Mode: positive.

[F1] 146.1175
strong (>30%): 146.1173 [C7H16NO2+ precursor] 87.0443 [C4H7O2+ (loss of C3H9N)] 84.0447 [C4H6NO+ (loss of C3H10O)]
medium (5-30%): 86.0967 [C5H12N+ (loss of C2H4O2)] 84.9601
weak (<5%): 113.0300 88.0485 84.0809 [C5H10N+ (loss of C2H6O2)]
What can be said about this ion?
Ion formula C7H16NO2+; adduct and structure open. Likely class: Organonitrogen compounds. Estimated probability 1.00. It comes off at 0.3 min.

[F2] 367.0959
strong (>30%): 189.0687 [C7H13N2O2S+] 160.0426 [C6H10NO2S+] 114.0376 [C5H8NS+] 107.0493 [C7H7O+]
medium (5-30%): 243.1129 [C14H15N2O2+] 191.0811 [C10H11N2O2+] 183.0588 [C8H11N2OS+] 174.0577 [C7H12NO2S+] 163.0874 [C9H11N2O+] 161.0483 146.0595 [C9H8NO+] 136.0777 134.0589 133.0290 [C8H5O2+] 128.0530 [C6H10NS+] 123.0557 [C6H7N2O+] 122.0605 [C7H8NO+] 87.0272 [C4H7S+]
Identity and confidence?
Likely formula C16H18N2O6S ([M+H]+, ion C16H19N2O6S+). Estimated probability 0.91. It comes off at 1.4 min.

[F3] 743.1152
strong (>30%): 622.0300 [C23H11F3N5O13+]
medium (5-30%): 644.0087 [C20H9F3N7O15+ (loss of C6H13N)] 624.0314 [C22H12F2N5O15+] 623.0325 122.0969 105.0697 [C8H9+]
Annotation?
Formula C26H21F3N8O15 ([M+H]+), rings plus double bonds: 19. No structure assigned. It comes off at 1.4 min.

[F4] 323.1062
strong (>30%): 189.0694 [C7H13N2O2S+] 107.0494 [C7H7O+]
medium (5-30%): 323.1040 [C15H19N2O4S+ precursor] 305.0916 277.1028 191.0832 190.0707 182.0933 174.0585 [C7H12NO2S+] 163.0888 160.0434 [C6H10NO2S+] 143.0643 [C6H11N2S+] 136.0755 [C8H10NO+] 133.0269 126.0364 [C6H8NS+] 122.0609 [C7H8NO+] 114.0371 [C5H8NS+] 108.0513
Identity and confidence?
Likely formula C15H18N2O4S ([M+H]+, ion C15H19N2O4S+). Estimated probability 0.97. It comes off at 1.5 min.

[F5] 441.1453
strong (>30%): 323.1042 191.0829 189.0697 179.0818 [C9H11N2O2+] 174.0579 [C7H12NO2S+] 128.0530 [C6H10NS+] 122.0598 [C7H8NO+]
medium (5-30%): 349.0818 [C11H17N4O7S+ (loss of C7H8)] 305.0942 217.0603 206.0934 [C10H12N3O2+] 190.0731 180.0840 178.0994 [C11H14O2+•] 163.0833 [C4H11N4O3+] 160.0440 107.0478 100.0401 [C4H6NO2+]
Identity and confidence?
Likely formula C18H24N4O7S ([M+H]+, ion C18H25N4O7S+). Likely class: Carboxylic acids and derivatives. Estimated probability 0.91. It comes off at 1.8 min.

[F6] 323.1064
strong (>30%): 189.0694 [C7H13N2O2S+] 160.0434 [C6H10NO2S+] 133.0288 [C8H5O2+] 128.0534 [C6H10NS+] 107.0490 [C7H7O+]
medium (5-30%): 191.0772 174.0590 [C7H12NO2S+] 163.0877 146.0602 [C9H8NO+] 143.0645 [C6H11N2S+] 129.0547 126.0369 [C6H8NS+] 122.0607 [C7H8NO+] 116.0708 [C5H10NO2+] 114.0371 [C5H8NS+] 108.0531 100.0389 [C4H6NO2+] 84.0809 [C5H10N+]
Annotation?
Likely formula C15H18N2O4S ([M+H]+, ion C15H19N2O4S+). Estimated probability 0.95. It comes off at 3.0 min.

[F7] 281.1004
strong (>30%): 162.0411 [C6H4N5O+] 136.0618 [C5H6N5+]
medium (5-30%): 120.0804 119.0499 119.0347
weak (<5%): 122.0595 [C7H8NO+] 84.0823 70.0658 [C4H8N+]
Identity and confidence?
Likely formula C10H12N6O4 ([M+H]+, ion C10H13N6O4+). Estimated probability 0.94. It comes off at 3.1 min.
Possible structures for C10H12N6O4 [M+H]+ (probability): 3-hydroxy-2-(7H-purin-6-ylcarbamoylamino)butanoic acid, CC(O)C(NC(=O)Nc1ncnc2nc[nH]c12)C(=O)O: 0.37; other: 0.63

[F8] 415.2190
strong (>30%): 171.0764 [C7H11N2O3+] 143.0819 [C6H11N2O2+] 132.0659 [C5H10NO3+]
medium (5-30%): 284.1601 [C13H22N3O4+] 256.1643 245.1494 [C11H21N2O4+] 172.0808 86.0969 [C5H12N+] 86.0601 [C4H8NO+]
weak (<5%): 285.1642 173.0546 144.0844 143.1158 136.0755 [C8H10NO+]
Annotation?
Likely formula C18H30N4O7 ([M+H]+, ion C18H31N4O7+). Likely class: Carboxylic acids and derivatives. Estimated probability 0.98. It comes off at 3.1 min.
Possible structures for C18H30N4O7 [M+H]+ (probability): CC(C)CC(NC(=O)CNC(=O)C1CC(O)CN1)C(=O)N1CC(O)CC1C(=O)O (in silico): 0.07; CC(=O)NC(C)C(=O)NCC(=O)NC(CC(C)C)C(=O)N1CC(O)CC1C(=O)O (in silico): 0.03; other: 0.90

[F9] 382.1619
strong (>30%): 166.0867 [C9H12NO2+] 120.0805 [C8H10N+]
medium (5-30%): 253.1185 [C12H17N2O4+] 235.1085 [C12H15N2O3+] 207.1138 [C11H15N2O2+] 189.0869 [C7H13N2O4+] 173.0920 [C7H13N2O3+] 171.0770 [C7H11N2O3+] 167.0906 154.0514 144.0682 136.0761 [C8H10NO+] 126.0554 [C6H8NO2+] 121.0834 116.0718 110.0728 102.0546 [C4H8NO2+] 84.0811 [C5H10N+]
What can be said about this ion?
Likely formula C17H23N3O7 ([M+H]+, ion C17H24N3O7+). Estimated probability 0.97. It comes off at 3.2 min.
Possible structures for C17H23N3O7 [M+H]+ (probability): Glu-Ser-Phe, NC(CCC(=O)O)C(=O)NC(CO)C(=O)NC(Cc1ccccc1)C(=O)O: 0.47; other: 0.53

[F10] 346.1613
strong (>30%): 205.0818 [C7H13N2O5+] 145.0612 [C5H9N2O3+] 142.0869 [C7H12NO2+] 124.0382 114.0914 [C6H12NO+] 72.0812 [C4H10N+]
medium (5-30%): 187.0700 170.0456 [C7H8NO4+] 159.0774 [C6H11N2O3+] 143.1186 [C7H15N2O+] 136.0786 129.1031 [C6H13N2O+] 120.0805 [C8H10N+] 116.0713 [C5H10NO2+] 110.0704 [C5H8N3+] 88.0399 [C3H6NO2+] 86.0964 [C5H12N+] 70.0650 [C4H8N+]
Identity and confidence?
Likely formula C14H23N3O7 ([M+H]+, ion C14H24N3O7+). Likely class: Polypeptides. Estimated probability 0.96. It comes off at 3.2 min.
Possible structures for C14H23N3O7 [M+H]+ (probability): CC(=O)NC(C(=O)NC(CC(=O)O)C(=O)NC(C)C(=O)O)C(C)C (in silico): 0.22; CC(=O)NC(C(=O)NC(C)C(=O)NC(CC(=O)O)C(=O)O)C(C)C: 0.03; other: 0.75

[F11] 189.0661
strong (>30%): 171.0557 [C10H7N2O+ (loss of H2O)]
medium (5-30%): 189.0659 [C10H9N2O2+ precursor] 172.0599 161.0717 [C9H9N2O+ (loss of CO)] 144.0451 [C9H6NO+ (loss of CH3NO)] 120.0450 [C7H6NO+ (loss of C3H3NO)] 72.0803
weak (<5%): 145.0596
What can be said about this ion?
Likely formula C10H8N2O2 ([M+H]+, ion C10H9N2O2+). Estimated probability 0.91. It comes off at 3.3 min.

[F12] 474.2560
strong (>30%): 243.1351 [C11H19N2O4+] 242.1502 [C11H20N3O3+] 197.1294 [C10H17N2O2+] 187.1087 [C8H15N2O3+]
medium (5-30%): 215.1035 [C9H15N2O4+] 201.1234 [C9H17N2O3+] 200.1313 188.1117 188.0692 [C9H8N4O+•] 173.0889 155.0805 [C5H9N5O+•] 142.0869 [C7H12NO2+] 132.1041 120.0820 116.0693 101.0715 [C4H9N2O+] 86.0961 [C5H12N+] 84.0466
Which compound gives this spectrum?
Likely formula C20H35N5O8 ([M+H]+, ion C20H36N5O8+). Estimated probability 0.91. It comes off at 3.5 min.

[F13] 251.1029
strong (>30%): 177.0224 174.0559 [C10H8NO2+ (loss of C2H7NO2)] 159.0127 146.0602 [C9H8NO+]
medium (5-30%): 195.0303 150.0560 [C8H8NO2+] 147.0638 136.0735 132.0441 [C8H6NO+] 120.0451 [C7H6NO+] 118.0662 99.0086 [C4H3O3+] 94.0660 [C6H8N+]
weak (<5%): 128.0469 104.0481
Annotation?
Likely formula C12H14N2O4 ([M+H]+, ion C12H15N2O4+). Likely class: Organooxygen compounds. Estimated probability 0.95. It comes off at 3.6 min.
Possible structures for C12H14N2O4 [M+H]+ (probability): 2-acetamido-4-(2-aminophenyl)-4-oxobutanoic acid, CC(=O)NC(CC(=O)c1ccccc1N)C(=O)O: 0.10; 4-(2-acetamidophenyl)-2-amino-4-oxobutanoic acid, CC(=O)Nc1ccccc1C(=O)CC(N)C(=O)O: 0.06; other: 0.84

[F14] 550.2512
strong (>30%): 223.1082 [C11H15N2O3+] 136.0757 [C8H10NO+]
medium (5-30%): 429.2143 [C22H29N4O5+] 312.1537 255.0653 [C15H11O4+] 239.1031 [C11H15N2O4+] 225.1225 [C9H15N5O2+•] 224.1127 205.0978 [C11H13N2O2+] 197.1296 [C10H17N2O2+] 137.0792
weak (<5%): 251.1012 188.0698 177.1016 [C10H13N2O+]
What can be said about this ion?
Likely formula C25H35N5O9 ([M+H]+, ion C25H36N5O9+). Likely class: Polypeptides. Estimated probability 0.96. It comes off at 3.6 min.
Possible structures for C25H35N5O9 [M+H]+ (probability): CC(C)CC(NC(=O)C1CCC(=O)N1)C(=O)NC(CO)C(=O)NC(Cc1ccc(O)cc1)C(=O)NCC(=O)O (in silico): 0.12; CCC(C)C(NC(=O)C1CCC(=O)N1)C(=O)NC(CO)C(=O)NC(Cc1ccc(O)cc1)C(=O)NCC(=O)O (in silico): 0.04; other: 0.84

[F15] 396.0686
strong (>30%): 316.1114 [C16H18N3O2S+ (loss of SO3)] 182.0635 [C9H12NOS+] 150.0918 [C9H12NO+]
medium (5-30%): 317.1135 283.1319 [C16H17N3O2+•] 183.0667 168.1022 [C9H14NO2+] 151.0982 136.0755 [C8H10NO+] 135.0552 [C7H7N2O+] 120.0809 [C8H10N+]
weak (<5%): 282.1249 184.0606 [C8H10NO4+]
Which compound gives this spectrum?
Likely formula C16H17N3O5S2 ([M+H]+, ion C16H18N3O5S2+). Estimated probability 0.97. It comes off at 3.7 min.
Possible structures for C16H17N3O5S2 [M+H]+ (probability): COc1c(C)cnc(CSc2nc3ccc(OS(=O)(=O)O)cc3[nH]2)c1C (in silico): 0.22; other: 0.78

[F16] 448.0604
strong (>30%): 218.0121 [C7H8NO5S+]
medium (5-30%): 369.1069 368.1032 [C17H19N3NaO3S+ (loss of SO3)] 350.1698 219.0141 202.9874
weak (<5%): 220.0071 217.0091 201.1240 160.0417 151.0992
What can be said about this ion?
Likely formula C17H19N3O6S2 ([M+Na]+, ion C17H19N3NaO6S2+). Estimated probability 0.92. It comes off at 3.7 min.

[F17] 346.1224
strong (>30%): 182.0636 [C9H12NOS+] 165.0662 [C8H9N2O2+] 151.0990 [C9H13NO+•] 150.0917 [C9H12NO+] 136.0758 [C8H10NO+] 120.0810 [C8H10N+]
medium (5-30%): 346.1227 [C17H20N3O3S+ precursor] 313.1424 [C17H19N3O3+•] 298.1197 [C16H16N3O3+ (loss of CH4S)] 183.0676 168.1021 [C9H14NO2+] 150.0430 [C7H6N2O2+•] 121.0866 93.0703 [C7H9+]
weak (<5%): 197.0384 196.0305 184.0600 166.0697
Identity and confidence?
Likely formula C17H19N3O3S ([M+H]+, ion C17H20N3O3S+). Likely class: Benzimidazoles. Estimated probability 1.00. It comes off at 3.7 min.
Possible structures for C17H19N3O3S [M+H]+ (probability): COc1cc2[nH]c(SCc3ncc(C)c(OC)c3C)nc2cc1O (in silico): 0.08; COc1ccc2c(c1)N=C(SCc1ncc(C)c(OC)c1C)[NH+]2[O-]: 0.06; COc1ccc2nc(SCc3ncc(C)c(OC)c3C)[nH]c2c1O (in silico): 0.03; other: 0.83

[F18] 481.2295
strong (>30%): 253.1203 [C15H15N3O+•] 201.1234 [C9H17N2O3+] 166.0859 [C9H12NO2+]
medium (5-30%): 479.2376 349.0862 316.1489 293.0811 230.1216 229.1178 [C10H17N2O4+] 217.0629 207.1119 202.1270 173.1302 167.0883 160.0419 155.0824 [C7H11N2O2+] 120.0799 [C8H10N+] 86.0972 [C5H12N+]
Which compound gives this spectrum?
Likely formula C22H32N4O8 ([M+H]+, ion C22H33N4O8+). Likely class: Polypeptides. Estimated probability 0.95. It comes off at 3.9 min.
Possible structures for C22H32N4O8 [M+H]+ (probability): CC(C)CC(NC(=O)C(N)CC(=O)O)C(=O)NC(CO)C(=O)NC(Cc1ccccc1)C(=O)O (in silico): 0.08; CCC(C)C(NC(=O)C(N)CC(=O)O)C(=O)NC(CO)C(=O)NC(Cc1ccccc1)C(=O)O (in silico): 0.06; other: 0.86

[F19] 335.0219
strong (>30%): 255.0653 [C15H11O4+ (loss of SO3)]
medium (5-30%): 256.0683 227.0712 [C14H11O3+] 199.0756 [C13H11O2+]
Which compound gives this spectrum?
Likely formula C15H10O7S ([M+H]+, ion C15H11O7S+). Likely class: Isoflavonoids. Estimated probability 0.98. It comes off at 4.0 min.
Possible structures for C15H10O7S [M+H]+ (probability): [3-(4-hydroxyphenyl)-4-oxochromen-7-yl] hydrogen sulfate, O=c1c(-c2ccc(O)cc2)coc2cc(OS(=O)(=O)O)ccc12: 0.19; Daidzein 4'-sulfate, O=c1c(-c2ccc(OS(=O)(=O)O)cc2)coc2cc(O)ccc12: 0.12; other: 0.69

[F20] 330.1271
strong (>30%): 182.0640 [C9H12NOS+] 150.0913 [C9H12NO+] 149.0712 [C8H9N2O+] 120.0811 [C8H10N+]
medium (5-30%): 330.1278 [C17H20N3O2S+ precursor] 297.1473 [C17H19N3O2+•] 282.1245 [C16H16N3O2+ (loss of CH4S)] 183.0663 168.1021 [C9H14NO2+] 151.0979 136.0761 [C8H10NO+] 93.0698 [C7H9+]
weak (<5%): 166.0335 134.0471 121.0868
Which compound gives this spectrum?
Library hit: Ufiprazole; C17H19N3O2S; [M+H]+; c1(OC)c(C)cnc(CSc2nc3ccc(OC)cc3[nH]2)c1C. Belongs to Organoheterocyclic compounds > Benzimidazoles. It comes off at 4.2 min.

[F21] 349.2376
strong (>30%): 271.2057 [C19H27O+ (loss of C2H6O3)] 253.1961 [C19H25+ (loss of C2H8O4)] 161.0960 [C11H13O+] 149.1324 [C11H17+]
medium (5-30%): 331.2277 [C21H31O3+ (loss of H2O)] 313.2163 [C21H29O2+ (loss of 2 H2O)] 283.2080 254.1960 175.1125 [C12H15O+] 173.0973 159.1164 [C12H15+] 157.1016 [C12H13+] 147.1186 145.1033 135.1173 [C10H15+] 131.0872 105.0705 [C8H9+] 93.0695 [C7H9+]
What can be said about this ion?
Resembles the [M+H]+ spectrum of ALFADOLONE (aDOLONE) ACETATE, BP STANDARD (CC(=O)OCC(=O)C1CCC2C3CCC4CC(O)CCC4(C)C3C(=O)CC12C, m/z 391.2479); the precursor differs by -C2H2O. (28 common, 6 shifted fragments) So [M+H]+ of C21H32O4. The scaffold is a hypothesis. It comes off at 4.3 min.

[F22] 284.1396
strong (>30%): 284.1406 [C16H18N3O2+ precursor] 269.1154 [C15H15N3O2+•]
medium (5-30%): 270.1210 254.0936 241.1234 149.0704 [C8H9N2O+] 147.0541 137.0854 136.0754 [C8H10NO+] 84.9591
weak (<5%): 162.0752 161.0703 [C9H9N2O+] 152.9494
What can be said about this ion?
Likely formula C16H17N3O2 ([M+H]+, ion C16H18N3O2+). Estimated probability 0.90. It comes off at 4.3 min.
Possible structures for C16H17N3O2 [M+H]+ (probability): COc1ccc(N(C)c2nc(C)nc3oc(C)cc23)cc1: 0.36; COc1ccc2nc(Cc3[nH]cc(C)c(=O)c3C)[nH]c2c1: 0.14; COc1ccc2c(c1)N1C=C3C(C)C(=O)C(C)=CN3C1N2: 0.04; COc1ccc2nc(-n3cc(C)c(=O)c(C)c3C)[nH]c2c1: 0.03; other: 0.43

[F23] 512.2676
strong (>30%): 333.2222 [C24H29O+] 209.1327 [C16H17+]
medium (5-30%): 477.2497 476.2458 [C26H38NO5S+ (loss of 2 H2O)] 458.2349 352.2360 351.2324 [C24H31O2+] 334.2249 315.2109 227.1432 [C16H19O+] 210.1365 208.0645 [C7H14NO4S+] 199.1477 [C15H19+] 126.0222 [C2H8NO3S+]
weak (<5%): 293.1898 211.1452 183.1171 [C14H15+]
Identity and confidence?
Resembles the [M+H-H2O]+ spectrum of Taurocholic acid (CC(CCC(=O)NCCS(=O)(=O)O)C1CCC2C3C(O)CC4CC(O)CCC4(C)C3CC(O)C12C, m/z 498.2884); the precursor differs by +O -H2. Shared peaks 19, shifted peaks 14. Ion formula C26H42NO7S+. Treat the relationship as a lead only. It comes off at 4.4 min.

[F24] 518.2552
strong (>30%): 462.2665 337.2521 [C24H33O+] 227.1443 [C11H24NaOS+] 148.0035 126.0222 [C2H8NO3S+]
medium (5-30%): 463.2705 393.2435 [C21H38NaO3S+] 338.2567 319.2443 [C19H36NaS+] 243.1757 241.1625 [C14H25OS+] 227.1814 225.1659 [C12H26NaS+] 213.1633 [C16H21+] 211.1505 208.0652 199.1485 [C15H19+] 159.1145
Which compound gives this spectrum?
Ion formula C26H41NNaO6S+; adduct and structure open. This ion alone may not settle the call. Estimated probability 0.98. It comes off at 4.5 min.

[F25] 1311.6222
strong (>30%): 457.3683 [C30H49O3+] 439.3580 [C30H47O2+] 421.3467 [C30H45O+] 205.0710 [C8H13O6+] 187.0606 [C8H11O5+]
medium (5-30%): 615.3882 458.3713 440.3621 422.3519 337.1129 [C13H21O10+] 319.1028 [C13H19O9+] 301.0925 [C13H17O8+] 241.0708 [C11H13O6+] 206.0752 169.0504 [C8H9O4+] 163.0603 [C6H11O5+] 145.0500 [C6H9O4+] 127.0395 [C6H7O3+]
Best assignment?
Ion formula C61H99O30+; adduct and structure open. Likely class: Organooxygen compounds. Estimated probability 0.98. It comes off at 4.5 min.

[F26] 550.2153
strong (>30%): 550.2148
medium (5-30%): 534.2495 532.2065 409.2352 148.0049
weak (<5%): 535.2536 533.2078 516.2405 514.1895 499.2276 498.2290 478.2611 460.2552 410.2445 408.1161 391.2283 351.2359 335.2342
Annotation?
No annotation. It comes off at 4.5 min.

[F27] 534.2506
strong (>30%): 462.2666 409.2341 [C24H34NaO4+] 148.0047 [C2H7NNaO3S+]
medium (5-30%): 531.2703 520.2695 502.2617 498.2317 484.2503 478.2574 463.2701 460.2522 [C26H38NO4S+ (loss of H3NaO3)] 410.2372 391.2272 [C21H36NaO3S+] 337.2514 [C22H34NaO+] 335.2372 227.1446 [C11H24NaOS+] 209.1337 [C11H22NaS+] 126.0228 [C2H8NO3S+]
Best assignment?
Ion formula C26H41NNaO7S+; adduct and structure open. Likely class: Steroids and steroid derivatives. Estimated probability 0.91. It comes off at 4.6 min.

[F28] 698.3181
strong (>30%): 698.3162 [C32H53NNaO12S+ precursor] 573.3041 [C30H46NaO9+] 536.2659 [C26H43NNaO7S+] 411.2514 [C24H36NaO4+]
medium (5-30%): 574.3054 538.2700 537.2696 519.2601 518.2561 [C26H41NNaO6S+] 500.2439 [C26H39NNaO5S+] 478.2608 [C24H41NNaO5S+] 412.2560 393.2377 335.2372 148.0038
weak (<5%): 480.2665 460.2552 [C22H38NO9+] 394.2386
What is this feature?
Likely formula C32H53NO12S ([M+Na]+, ion C32H53NNaO12S+). Likely class: Steroids and steroid derivatives. Estimated probability 0.98. It comes off at 4.6 min.

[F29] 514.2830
strong (>30%): 478.2616 [C26H40NO5S+ (loss of 2 H2O)] 460.2518 [C26H38NO4S+ (loss of 3 H2O)] 335.2367 [C24H31O+] 317.2263 [C24H29+] 126.0227 [C2H8NO3S+]
medium (5-30%): 479.2635 461.2574 353.2482 [C24H33O2+] 336.2387 318.2298 253.1588 [C18H21O+] 235.1509 [C15H23S+] 227.1426 [C16H19O+] 223.1473 [C17H19+] 209.1319 [C16H17+] 208.0633 [C7H14NO4S+] 199.1482 [C15H19+] 183.1209 [C11H19S+]
What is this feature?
Ion formula C26H44NO7S+; adduct and structure open. Likely class: Steroids and steroid derivatives. Estimated probability 1.00. It comes off at 4.6 min.

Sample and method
Organism or sample type: Acinonyx jubatus
Acquired on: maXis
Study design: Fecal metabolomics of captive cheetahs during a diet change between meat diets, studied in relation to liver disease (necrosis). Feed, water and blank samples are included as controls. Samples were collected before, during and after the diet transition.
Sample: treatment: original diet (Special Beef); method: C18 positive ESI maXis; health: healthy; material: feces
Data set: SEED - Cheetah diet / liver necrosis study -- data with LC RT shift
Tags: cheetah, liver, diet, food, fecal, retention time shift
